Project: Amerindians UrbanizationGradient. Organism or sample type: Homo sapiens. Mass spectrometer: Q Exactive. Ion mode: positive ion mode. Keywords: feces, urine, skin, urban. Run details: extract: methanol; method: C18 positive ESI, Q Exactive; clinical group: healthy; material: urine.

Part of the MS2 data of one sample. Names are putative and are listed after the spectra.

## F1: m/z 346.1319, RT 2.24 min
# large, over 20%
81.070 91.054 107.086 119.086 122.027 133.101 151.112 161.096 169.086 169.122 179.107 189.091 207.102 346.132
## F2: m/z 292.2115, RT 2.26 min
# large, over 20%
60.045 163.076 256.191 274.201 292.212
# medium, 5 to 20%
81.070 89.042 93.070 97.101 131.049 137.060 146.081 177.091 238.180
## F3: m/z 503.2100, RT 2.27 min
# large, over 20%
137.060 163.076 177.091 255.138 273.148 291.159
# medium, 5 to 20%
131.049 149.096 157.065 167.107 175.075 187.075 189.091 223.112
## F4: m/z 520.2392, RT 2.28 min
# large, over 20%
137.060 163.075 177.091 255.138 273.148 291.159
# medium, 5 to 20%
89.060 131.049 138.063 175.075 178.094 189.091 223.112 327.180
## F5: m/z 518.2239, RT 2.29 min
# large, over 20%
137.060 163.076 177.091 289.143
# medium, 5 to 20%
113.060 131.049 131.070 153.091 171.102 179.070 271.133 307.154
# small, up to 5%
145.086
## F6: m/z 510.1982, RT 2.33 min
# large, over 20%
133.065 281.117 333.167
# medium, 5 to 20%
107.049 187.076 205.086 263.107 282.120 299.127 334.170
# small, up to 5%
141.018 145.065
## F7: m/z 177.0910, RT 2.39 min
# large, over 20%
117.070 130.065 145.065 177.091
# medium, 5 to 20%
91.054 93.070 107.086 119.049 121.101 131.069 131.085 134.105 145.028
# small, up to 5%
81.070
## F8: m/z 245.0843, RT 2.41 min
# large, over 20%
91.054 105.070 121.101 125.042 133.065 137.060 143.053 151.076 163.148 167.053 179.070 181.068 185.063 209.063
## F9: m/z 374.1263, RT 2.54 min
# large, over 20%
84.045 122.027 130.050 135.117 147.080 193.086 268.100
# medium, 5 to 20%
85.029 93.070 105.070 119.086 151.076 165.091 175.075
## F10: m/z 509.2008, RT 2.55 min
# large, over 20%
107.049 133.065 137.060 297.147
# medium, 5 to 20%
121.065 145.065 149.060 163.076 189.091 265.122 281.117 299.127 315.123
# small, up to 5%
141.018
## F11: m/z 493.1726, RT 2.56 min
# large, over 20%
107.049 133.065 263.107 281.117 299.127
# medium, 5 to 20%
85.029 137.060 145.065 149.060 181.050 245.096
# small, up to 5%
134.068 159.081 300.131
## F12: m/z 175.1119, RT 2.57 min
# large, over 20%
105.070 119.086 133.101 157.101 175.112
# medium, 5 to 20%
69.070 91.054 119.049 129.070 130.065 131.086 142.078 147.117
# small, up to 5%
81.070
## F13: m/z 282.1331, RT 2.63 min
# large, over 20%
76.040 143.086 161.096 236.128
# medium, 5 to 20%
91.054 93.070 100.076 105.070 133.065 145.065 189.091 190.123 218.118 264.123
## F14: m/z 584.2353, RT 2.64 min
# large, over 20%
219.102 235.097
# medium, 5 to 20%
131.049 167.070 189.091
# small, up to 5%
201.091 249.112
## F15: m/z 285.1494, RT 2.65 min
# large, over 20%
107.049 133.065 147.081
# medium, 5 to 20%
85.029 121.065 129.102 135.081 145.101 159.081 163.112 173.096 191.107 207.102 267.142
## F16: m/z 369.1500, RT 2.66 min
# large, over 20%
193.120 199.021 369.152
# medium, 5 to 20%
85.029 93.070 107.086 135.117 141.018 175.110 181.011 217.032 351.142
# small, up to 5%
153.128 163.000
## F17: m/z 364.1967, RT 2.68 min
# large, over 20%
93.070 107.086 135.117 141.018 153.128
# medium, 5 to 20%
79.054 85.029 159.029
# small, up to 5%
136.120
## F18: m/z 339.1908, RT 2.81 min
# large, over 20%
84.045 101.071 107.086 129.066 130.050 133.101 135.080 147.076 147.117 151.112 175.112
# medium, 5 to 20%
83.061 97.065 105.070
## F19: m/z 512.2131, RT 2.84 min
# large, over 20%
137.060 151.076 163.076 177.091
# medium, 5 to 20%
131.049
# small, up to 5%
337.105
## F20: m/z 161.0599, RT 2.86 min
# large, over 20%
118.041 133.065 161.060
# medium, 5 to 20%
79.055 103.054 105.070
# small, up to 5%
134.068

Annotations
F1 (346.1319): Composition C15H24NO6S+; not identified further. (p = 0.99).
Peaks: 81.070: C6H9+; 91.054: C7H7+; 107.086: C8H11+; 119.086: C9H11+; 122.027: C3H8NO2S+; 133.101: C10H13+; 151.112: C10H15O+; 161.096: C11H13O+; 169.086: C9H13O3+; 169.122: C10H17O2+; 179.107: C11H15O2+; 189.091: C12H13O2+; 207.102: C12H15O3+; 346.132: C15H24NO6S+ precursor
F2 (292.2115): C14H30NO5+; most likely C14H29NO5 as [M+H]+. No structure assigned.
Peaks: 60.045: C2H6NO+; 81.070: C6H9+; 93.070: C7H9+; 97.101: C7H13+; 131.049: C9H7O+; 137.060: C8H9O2+; 146.081: C6H12NO3+; 238.180: C14H24NO2+ (3 H2O lost); 256.191: C14H26NO3+ (2 H2O lost); 274.201: C14H28NO4+ (H2O lost); 292.212: C14H30NO5+ precursor
F3 (503.2100): C23H35O12+; most likely C23H34O12 as [M+H]+. No structure assigned. (p = 0.98).
Peaks: 131.049: C9H7O+; 137.060: C8H9O2+; 149.096: C10H13O+; 157.065: C11H9O+; 163.076: C10H11O2+; 167.107: C10H15O2+; 175.075: C11H11O2+; 177.091: C11H13O2+; 187.075: C12H11O2+; 189.091: C12H13O2+; 223.112: C16H15O+; 255.138: C17H19O2+; 273.148: C17H21O3+; 291.159: C17H23O4+
F4 (520.2392): C23H38NO12+; most likely C23H34O12 as [M+NH4]+. No structure assigned. (p = 0.98).
Peaks: 89.060: C4H9O2+; 131.049: C9H7O+; 137.060: C8H9O2+; 163.075: C10H11O2+; 175.075: C11H11O2+; 177.091: C11H13O2+; 189.091: C12H13O2+; 223.112: C16H15O+; 255.138: C17H19O2+; 273.148: C17H21O3+; 291.159: C17H23O4+; 327.180: C17H27O6+
F5 (518.2239): C23H36NO12+; most likely C23H32O12 as [M+NH4]+. No structure assigned. (p = 0.96).
Peaks: 113.060: C6H9O2+; 131.049: C9H7O+; 131.070: C6H11O3+; 137.060: C8H9O2+; 145.086: C7H13O3+; 153.091: C9H13O2+; 163.076: C10H11O2+; 171.102: C9H15O3+; 177.091: C11H13O2+; 179.070: C10H11O3+; 271.133: C17H19O3+; 289.143: C17H21O4+; 307.154: C17H23O5+
F6 (510.1982): C24H32NO11+; most likely C24H28O11 as [M+NH4]+. No structure assigned. Class: Lignan glycosides. (p = 0.96).
Peaks: 107.049: C7H7O+; 133.065: C9H9O+; 141.018: C6H5O4+; 145.065: C10H9O+; 187.076: C12H11O2+; 205.086: C12H13O3+; 263.107: C18H15O2+; 281.117: C18H17O3+; 299.127: C18H19O4+
F7 (177.0910): Composition C11H13O2+; not identified further. May be an in-source fragment.
Peaks: 81.070: C6H9+ (C5H4O2 lost); 91.054: C7H7+ (C4H6O2 lost); 93.070: C7H9+ (C4H4O2 lost); 107.086: C8H11+ (C3H2O2 lost); 117.070: C9H9+ (C2H4O2 lost); 119.049: C8H7O+ (C3H6O lost); 121.101: C9H13+ (C2O2 lost); 131.085: C10H11+ (CH2O2 lost); 145.065: C10H9O+ (CH4O lost); 177.091: C11H13O2+ precursor
F8 (245.0843): Composition C11H17O4S+; not identified further.
Peaks: 91.054: C7H7+; 105.070: C8H9+; 121.101: C9H13+; 125.042: C7H9S+; 133.065: C9H9O+; 137.060: C8H9O2+; 143.053: C7H11OS+; 151.076: C9H11O2+ (C2H6O2S lost); 167.053: C9H11OS+ (C2H6O3 lost); 179.070: C10H11O3+ (CH6OS lost); 181.068: C10H13OS+ (CH2O2 + H2O lost); 185.063: C9H13O2S+ (C2H4O2 lost); 209.063: C11H13O2S+ (2 H2O lost)
F9 (374.1263): Composition C16H24NO7S+; not identified further. (p = 0.97).
Peaks: 84.045: C4H6NO+; 85.029: C4H5O2+; 93.070: C7H9+; 105.070: C8H9+; 119.086: C9H11+; 122.027: C3H8NO2S+; 130.050: C5H8NO3+; 135.117: C10H15+; 147.080: C10H11O+; 151.076: C9H11O2+; 165.091: C10H13O2+; 175.075: C11H11O2+; 193.086: C11H13O3+; 268.100: C13H18NO3S+
F10 (509.2008): C25H33O11+; most likely C25H32O11 as [M+H]+. No structure assigned.
Peaks: 107.049: C7H7O+; 121.065: C8H9O+; 133.065: C9H9O+; 137.060: C8H9O2+; 141.018: C6H5O4+; 145.065: C10H9O+; 149.060: C9H9O2+; 163.076: C10H11O2+; 189.091: C12H13O2+; 265.122: C18H17O2+; 281.117: C18H17O3+; 297.147: C19H21O3+; 299.127: C18H19O4+; 315.123: C18H19O5+
F11 (493.1726): C24H29O11+; most likely C24H28O11 as [M+H]+. No structure assigned. (p = 0.98).
Peaks: 85.029: C4H5O2+; 107.049: C7H7O+; 133.065: C9H9O+; 137.060: C8H9O2+; 145.065: C10H9O+; 149.060: C9H9O2+; 159.081: C11H11O+; 181.050: C9H9O4+; 245.096: C18H13O+; 263.107: C18H15O2+; 281.117: C18H17O3+; 299.127: C18H19O4+
F12 (175.1119): Composition C12H15O+; not identified further.
Peaks: 69.070: C5H9+; 81.070: C6H9+ (C6H6O lost); 91.054: C7H7+ (C5H8O lost); 105.070: C8H9+ (C4H6O lost); 119.049: C8H7O+ (C4H8 lost); 119.086: C9H11+ (C3H4O lost); 129.070: C10H9+ (C2H6O lost); 131.086: C10H11+ (C2H4O lost); 133.101: C10H13+ (C2H2O lost); 142.078: C11H10+•; 147.117: C11H15+ (CO lost); 157.101: C12H13+ (H2O lost); 175.112: C12H15O+ precursor
F13 (282.1331): C14H20NO5+; most likely C14H19NO5 as [M+H]+. No structure assigned.
Peaks: 76.040: C2H6NO2+; 91.054: C7H7+; 93.070: C7H9+; 100.076: C5H10NO+; 105.070: C8H9+; 133.065: C9H9O+; 143.086: C11H11+; 145.065: C10H9O+; 161.096: C11H13O+; 189.091: C12H13O2+ (C2H7NO3 lost); 190.123: C12H16NO+ (C2H4O4 lost); 218.118: C13H16NO2+ (CH2O2 + H2O lost); 236.128: C13H18NO3+ (CH2O2 lost); 264.123: C14H18NO4+ (H2O lost)
F14 (584.2353): Level 3: related to the [M+NH4]+ ion of Isolariciresinol 9'-O-glucoside, COc1cc(C2c3cc(O)c(OC)cc3CC(CO)C2COC2OC(CO)C(O)C(O)C2O)ccc1O, with +CO2 (+43.9898 Da). 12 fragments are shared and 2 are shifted. Likely C27H34O13, observed as [M+NH4]+. Reads as a carboxyl group added. The link is tentative.
Peaks: 131.049: C9H7O+; 189.091: C12H13O2+; 201.091: C13H13O2+; 219.102: C13H15O3+; 235.097: C13H15O4+
F15 (285.1494): The ion is best explained as C18H21O3+.
Peaks: 85.029: C4H5O2+; 107.049: C7H7O+; 121.065: C8H9O+; 133.065: C9H9O+; 135.081: C9H11O+; 145.101: C11H13+; 147.081: C10H11O+; 159.081: C11H11O+; 163.112: C11H15O+; 173.096: C12H13O+; 191.107: C12H15O2+ (C6H6O lost); 207.102: C12H15O3+ (C6H6 lost)
F16 (369.1500): C16H26NaO8+; most likely C16H26O8 as [M+Na]+. No structure assigned. (p = 0.93).
Peaks: 85.029: C4H5O2+; 93.070: C7H9+; 107.086: C8H11+; 135.117: C10H15+; 141.018: C6H5O4+; 153.128: C10H17O+; 163.000: C6H4NaO4+; 175.110: C10H16NaO+; 181.011: C6H6NaO5+; 193.120: C10H18NaO2+; 199.021: C6H8NaO6+; 217.032: C6H10NaO7+; 351.142: C16H24NaO7+ (H2O lost); 369.152: C16H26NaO8+ precursor
F17 (364.1967): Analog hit: 2-(hydroxymethyl)-6-[4-(hydroxymethyl)-1-propan-2-ylcyclohex-3-en-1-yl]oxyoxane-3,4,5-triol | CC(C)C1(OC2OC(CO)C(O)C(O)C2O)CC=C(CO)CC1 | [M+NH4]+ | delta +13.9793 | +O -H2. (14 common, 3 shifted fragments) Likely C16H26O8, observed as [M+NH4]+. Most simply CH2 oxidized to a carbonyl, position undetermined. The link is tentative.
Peaks: 79.054: C6H7+; 85.029: C4H5O2+; 93.070: C7H9+; 107.086: C8H11+; 135.117: C10H15+; 141.018: C6H5O4+; 153.128: C10H17O+; 159.029: C6H7O5+
F18 (339.1908): C17H27N2O5+; most likely C17H26N2O5 as [M+H]+. No structure assigned. Class: Carboxylic acids and derivatives.
Peaks: 83.061: C4H7N2+; 84.045: C4H6NO+; 97.065: C6H9O+; 101.071: C4H9N2O+; 105.070: C8H9+; 107.086: C8H11+; 129.066: C5H9N2O2+; 130.050: C5H8NO3+; 133.101: C10H13+; 135.080: C9H11O+; 147.076: C5H11N2O3+; 147.117: C11H15+; 151.112: C10H15O+; 175.112: C12H15O+
F19 (512.2131): C24H34NO11+; most likely C24H30O11 as [M+NH4]+. No structure assigned.
Peaks: 131.049: C9H7O+; 137.060: C8H9O2+; 151.076: C9H11O2+; 163.076: C10H11O2+; 177.091: C11H13O2+
F20 (161.0599): [M+H-H2O]+, C10H10O3, c1(C=CC(=O)O)ccc(OC)cc1, 4-Methoxycinnamic acid [level 2].
Peaks: 79.055: C6H7+ (C4H2O2 lost); 103.054: C8H7+ (C2H2O2 lost); 105.070: C8H9+ (C2O2 lost); 118.041: C8H6O+•; 133.065: C9H9O+ (CO lost); 161.060: C10H9O2+ precursor
